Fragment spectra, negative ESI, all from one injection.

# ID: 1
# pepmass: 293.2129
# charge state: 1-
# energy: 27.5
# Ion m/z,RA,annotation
57.033,20,
59.013,72,
71.049,55,
223.170,54,C14H23O2- (C4H6O lost)
231.212,30,C17H27- (CH2O3 lost)
235.171,445,C15H23O2- (C3H6O lost)
236.174,34,
275.202,496,C18H27O2- (H2O lost)
276.206,30,
293.213,999,C18H29O3- precursor
Interpretation: The ion is C18H29O3-. Likely class: Fatty Acyls. Confidence 1.00.

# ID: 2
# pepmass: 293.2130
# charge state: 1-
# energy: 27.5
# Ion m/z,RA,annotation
59.013,91,
71.049,46,
231.212,52,C17H27- (CH2O3 lost)
235.171,746,C15H23O2- (C3H6O lost)
236.174,50,
275.202,999,C18H27O2- (H2O lost)
276.205,71,
293.213,745,C18H29O3- precursor
Interpretation: The ion is C18H29O3-. Likely class: Fatty Acyls. Confidence 1.00.

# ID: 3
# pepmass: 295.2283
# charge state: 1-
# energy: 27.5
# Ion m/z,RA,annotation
59.013,74,
125.097,17,C8H13O- (C10H18O2 lost)
171.102,284,C9H15O3- (C9H16 lost)
172.105,16,
183.102,84,C10H15O3- (C8H16 lost)
277.218,394,C18H29O2- (H2O lost)
278.221,35,
295.228,999,C18H31O3- precursor
Interpretation: FA 18:2;O, C18H32O3, [M-H]- (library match). Class: fatty acid.

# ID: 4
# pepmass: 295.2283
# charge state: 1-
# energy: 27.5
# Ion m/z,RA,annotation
59.013,70,
71.013,11,
113.096,22,C7H13O- (C11H18O2 lost)
179.143,10,C12H19O- (C6H12O2 lost)
195.139,171,C12H19O2- (C6H12O lost)
196.142,9,
277.218,184,C18H29O2- (H2O lost)
278.221,17,
295.228,999,C18H31O3- precursor
Interpretation: [M-H]- of FA 18:2;O, C18H32O3; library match, given at the level the spectrum supports. (fatty acid).

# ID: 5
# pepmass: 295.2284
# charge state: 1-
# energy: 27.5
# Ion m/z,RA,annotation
59.013,222,
71.013,28,
101.023,20,
161.045,21,
195.139,30,C12H19O2- (C6H12O lost)
197.155,27,C12H21O2- (C6H10O lost)
225.150,357,C13H21O3- (C5H10 lost)
235.082,16,
277.218,54,C18H29O2- (H2O lost)
295.228,999,C18H31O3- precursor
Interpretation: The ion is C18H31O3-. Likely class: Fatty Acyls. Confidence 1.00.

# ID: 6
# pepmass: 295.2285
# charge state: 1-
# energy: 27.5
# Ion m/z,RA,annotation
59.013,43,
71.013,7,
83.049,5,
98.955,5,
101.024,6,
127.112,7,
141.128,90,C9H17O- (C9H14O2 lost)
155.143,39,C10H19O- (C8H12O2 lost)
247.205,6,
249.223,93,C17H29O- (CH2O2 lost)
250.227,8,
277.217,9,C18H29O2- (H2O lost)
293.214,7,
295.228,999,C18H31O3- precursor
Interpretation: Lipid FA 18:2;O (C18H32O3, [M-H]-), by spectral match. Compound class: fatty acid.

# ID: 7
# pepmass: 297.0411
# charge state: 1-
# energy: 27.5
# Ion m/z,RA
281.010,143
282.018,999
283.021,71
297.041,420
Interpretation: Ion C16H9O6-, likely [M-H]- of C16H10O6; structure open. Confidence 1.00.
Structure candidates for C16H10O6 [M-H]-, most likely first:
  1,9-dihydroxy-3-methoxy-[1]benzofuro[3,2-c]chromen-6-one, COc1cc(O)c2c(c1)oc(=O)c1c3ccc(O)cc3oc21 0.07
  8,9-dihydroxy-10-methoxy-[1]benzofuro[3,2-c]chromen-6-one, COc1c(O)c(O)cc2c1oc1c3ccccc3oc(=O)c21 0.06
  something else 0.87

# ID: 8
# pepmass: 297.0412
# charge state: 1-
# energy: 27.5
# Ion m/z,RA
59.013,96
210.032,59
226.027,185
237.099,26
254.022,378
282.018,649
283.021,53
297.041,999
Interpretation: Ion C16H9O6-, likely [M-H]- of C16H10O6; structure open. Confidence 0.95.
Structure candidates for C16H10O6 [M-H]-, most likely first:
  1,9-dihydroxy-3-methoxy-[1]benzofuro[3,2-c]chromen-6-one, COc1cc(O)c2c(c1)oc(=O)c1c3ccc(O)cc3oc21 0.07
  8,9-dihydroxy-10-methoxy-[1]benzofuro[3,2-c]chromen-6-one, COc1c(O)c(O)cc2c1oc1c3ccccc3oc(=O)c21 0.06
  something else 0.87

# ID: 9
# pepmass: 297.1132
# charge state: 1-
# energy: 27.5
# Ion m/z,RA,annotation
59.013,161,
71.013,37,
85.028,16,
89.023,29,
101.023,33,
119.034,14,C4H7O4- (C14H10 lost)
191.035,15,C10H7O4- (C8H10 lost)
212.048,22,
213.056,35,C13H9O3- (C5H8O lost)
224.048,25,
227.035,23,C13H7O4- (C5H10 lost)
227.071,14,C14H11O3- (C4H6O lost)
237.097,33,
239.035,18,
240.043,122,C14H8O4-•
241.051,343,C14H9O4- (C4H8 lost)
242.055,20,
249.056,18,C16H9O3- (C2H8O lost)
254.059,14,
255.067,136,C15H11O4- (C3H6 lost)
256.074,291,C15H12O4-•
257.078,16,
264.079,34,
265.086,23,
267.067,49,C16H11O4- (C2H6 lost)
279.104,14,C18H15O3- (H2O lost)
280.110,36,C18H16O3-•
281.082,15,C17H13O4- (CH4 lost)
297.114,999,C18H17O4- precursor
Interpretation: Ion C18H17O4-, likely [M-H]- of C18H18O4; structure open. Confidence 0.99.
Structure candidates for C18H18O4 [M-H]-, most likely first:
  C=CCc1cc(O)c(O)cc1-c1cc(O)c(O)cc1CC=C 0.39
  C=CCc1c(-c2ccc(O)c(O)c2CC=C)ccc(O)c1O 0.13
  C=CCc1cc(O)c(O)c(-c2cc(CC=C)cc(O)c2O)c1 0.12
  C=CCc1cc(O)c(O)c(-c2cc(O)c(O)cc2CC=C)c1 0.05
  something else 0.31

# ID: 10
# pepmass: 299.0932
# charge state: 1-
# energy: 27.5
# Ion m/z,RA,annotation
123.008,77,
133.029,54,C8H5O2- (C9H10O3 lost)
145.029,72,C9H5O2- (C8H10O3 lost)
213.056,73,C13H9O3- (C4H6O2 lost)
241.051,136,C14H9O4- (C3H6O lost)
269.046,999,C15H9O5- (C2H6 lost)
270.050,66,
284.070,502,C16H12O5-•
285.073,41,
299.093,437,C17H15O5- precursor
Interpretation: The ion is C17H15O5-. Confidence 1.00.

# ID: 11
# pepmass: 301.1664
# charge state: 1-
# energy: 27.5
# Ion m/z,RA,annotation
183.139,999,C11H19O2- (C4H6O4 lost)
184.142,41,
227.129,43,C12H19O4- (C3H6O2 lost)
301.166,147,C15H25O6- precursor
Interpretation: Ion C15H25O6-, likely [M-H]- of C15H26O6; structure open. Confidence 0.99.

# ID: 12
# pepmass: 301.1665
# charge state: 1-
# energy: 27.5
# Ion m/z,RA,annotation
183.139,999,C11H19O2- (C4H6O4 lost)
184.142,52,
227.129,51,C12H19O4- (C3H6O2 lost)
301.166,136,C15H25O6- precursor
Interpretation: Ion C15H25O6-, likely [M-H]- of C15H26O6; structure open. Confidence 0.99.

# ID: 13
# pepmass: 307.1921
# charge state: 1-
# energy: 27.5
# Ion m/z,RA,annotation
57.033,65,
59.013,149,
71.013,44,
81.034,57,
83.013,95,
83.049,51,
95.049,46,
97.029,54,
97.065,122,
123.044,115,C7H7O2- (C11H20O2 lost)
123.081,62,
125.096,213,
135.081,50,
137.096,123,
141.128,46,C9H17O- (C9H10O3 lost)
161.045,46,
163.076,40,
163.113,168,C11H15O- (C7H12O3 lost)
165.128,48,C11H17O- (C7H10O3 lost)
181.123,53,
185.118,240,C10H17O3- (C8H10O lost)
191.107,40,C12H15O2- (C6H12O2 lost)
191.144,218,C13H19O- (C5H8O3 lost)
207.103,82,C12H15O3- (C6H12O lost)
209.118,511,C12H17O3- (C6H10O lost)
225.113,139,C12H17O4- (C6H10 lost)
245.191,460,C17H25O- (CH2O3 lost)
271.172,53,
289.182,999,C18H25O3- (H2O lost)
290.185,72,
307.192,486,C18H27O4- precursor
Interpretation: The ion is C18H27O4-. Confidence 1.00.

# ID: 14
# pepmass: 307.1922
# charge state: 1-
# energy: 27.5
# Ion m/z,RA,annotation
57.033,149,
59.013,519,
61.987,89,
69.033,59,
71.013,290,
83.049,64,
97.065,249,
101.023,74,
106.041,62,
111.081,125,
121.029,88,
121.065,238,C8H9O- (C10H18O3 lost)
125.096,251,C8H13O- (C10H14O3 lost)
135.081,123,C9H11O- (C9H16O3 lost)
137.097,83,C9H13O- (C9H14O3 lost)
151.112,293,C10H15O- (C8H12O3 lost)
153.091,173,
155.107,136,
161.045,173,
163.112,70,C11H15O- (C7H12O3 lost)
165.128,309,C11H17O- (C7H10O3 lost)
167.107,61,C10H15O2- (C8H12O2 lost)
171.102,608,C9H15O3- (C9H12O lost)
179.107,132,C11H15O2- (C7H12O2 lost)
181.123,374,C11H17O2- (C7H10O2 lost)
185.118,773,C10H17O3- (C8H10O lost)
191.107,117,C12H15O2- (C6H12O2 lost)
191.144,65,C13H19O- (C5H8O3 lost)
209.118,893,C12H17O3- (C6H10O lost)
211.134,80,C12H19O3- (C6H8O lost)
245.192,398,C17H25O- (CH2O3 lost)
261.186,108,C17H25O2- (CH2O2 lost)
263.202,171,C17H27O2- (CO2 lost)
279.197,153,C17H27O3- (CO lost)
289.181,488,C18H25O3- (H2O lost)
307.192,999,C18H27O4- precursor
Interpretation: The ion is C18H27O4-. Confidence 1.00.

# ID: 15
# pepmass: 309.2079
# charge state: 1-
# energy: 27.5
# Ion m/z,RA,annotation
59.013,59,
111.081,273,
169.123,62,C10H17O2- (C8H12O2 lost)
197.118,999,C11H17O3- (C7H12O lost)
198.121,56,
209.154,70,C13H21O2- (C5H8O2 lost)
211.134,102,C12H19O3- (C6H10O lost)
263.203,68,C17H27O2- (CH2O2 lost)
291.197,218,C18H27O3- (H2O lost)
309.208,403,C18H29O4- precursor
Interpretation: The ion is C18H29O4-. Confidence 1.00.

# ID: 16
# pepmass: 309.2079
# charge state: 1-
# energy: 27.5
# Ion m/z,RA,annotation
57.033,83,
59.013,59,
69.033,25,
71.049,55,
83.049,52,
85.065,62,
109.065,53,
111.044,28,
179.144,44,C12H19O- (C6H10O3 lost)
195.139,254,C12H19O2- (C6H10O2 lost)
205.123,25,C13H17O2- (C5H12O2 lost)
221.155,238,C14H21O2- (C4H8O2 lost)
223.134,131,C13H19O3- (C5H10O lost)
239.166,60,C14H23O3- (C4H6O lost)
251.165,29,C15H23O3- (C3H6O lost)
291.197,615,C18H27O3- (H2O lost)
292.200,58,
309.208,999,C18H29O4- precursor
Interpretation: The ion is C18H29O4-. Confidence 0.96.

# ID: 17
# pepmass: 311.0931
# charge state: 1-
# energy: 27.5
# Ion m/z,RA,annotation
59.013,238,
71.013,42,
149.060,49,C9H9O2- (C9H6O3 lost)
213.056,163,C13H9O3- (C5H6O2 lost)
214.063,254,C13H10O3-•
242.058,41,
251.072,47,C16H11O3- (C2H4O2 lost)
251.114,57,
255.103,999,C16H15O3- (C2O2 lost)
256.106,77,
267.103,55,C17H15O3- (CO2 lost)
269.046,46,C15H9O5- (C3H6 lost)
270.054,187,C15H10O5-•
283.098,372,C17H15O4- (CO lost)
311.093,904,C18H15O5- precursor
Interpretation: Ion C18H15O5-, likely [M-H]- of C18H16O5; structure open. Confidence 0.97.

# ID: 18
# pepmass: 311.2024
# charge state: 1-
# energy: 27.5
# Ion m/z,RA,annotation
59.013,46,
149.097,999,C10H13O- (C11H14O lost)
150.100,47,
183.012,41,
311.202,624,C21H27O2- precursor
Interpretation: Ion C21H27O2-, likely [M-H]- of C21H28O2; structure open. Likely class: Benzene and substituted derivatives. Confidence 0.99.
Structure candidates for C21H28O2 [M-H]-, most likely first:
  4-tert-butyl-2-[(5-tert-butyl-2-hydroxyphenyl)methyl]phenol, CC(C)(C)c1ccc(O)c(Cc2cc(C(C)(C)C)ccc2O)c1 0.13
  Cc1ccc(C(C)C)c(O)c1Cc1c(C)ccc(C(C)C)c1O 0.09
  2-tert-butyl-6-[(3-tert-butyl-2-hydroxyphenyl)methyl]phenol, CC(C)(C)c1cccc(Cc2cccc(C(C)(C)C)c2O)c1O 0.05
  4-butan-2-yl-2-[(5-butan-2-yl-2-hydroxyphenyl)methyl]phenol, CCC(C)c1ccc(O)c(Cc2cc(C(C)CC)ccc2O)c1 0.04
  Cc1cc(Cc2cc(C)c(C(C)C)cc2O)c(O)cc1C(C)C 0.03
  something else 0.66

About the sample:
Source given for the study: Lespedeza thunbergii subsp. Formosa
MS platform: Q Exactive
Title: Reference metabolome of Lespedeza thunbergii subsp. Formosa, several tissues, redundant spectra removed
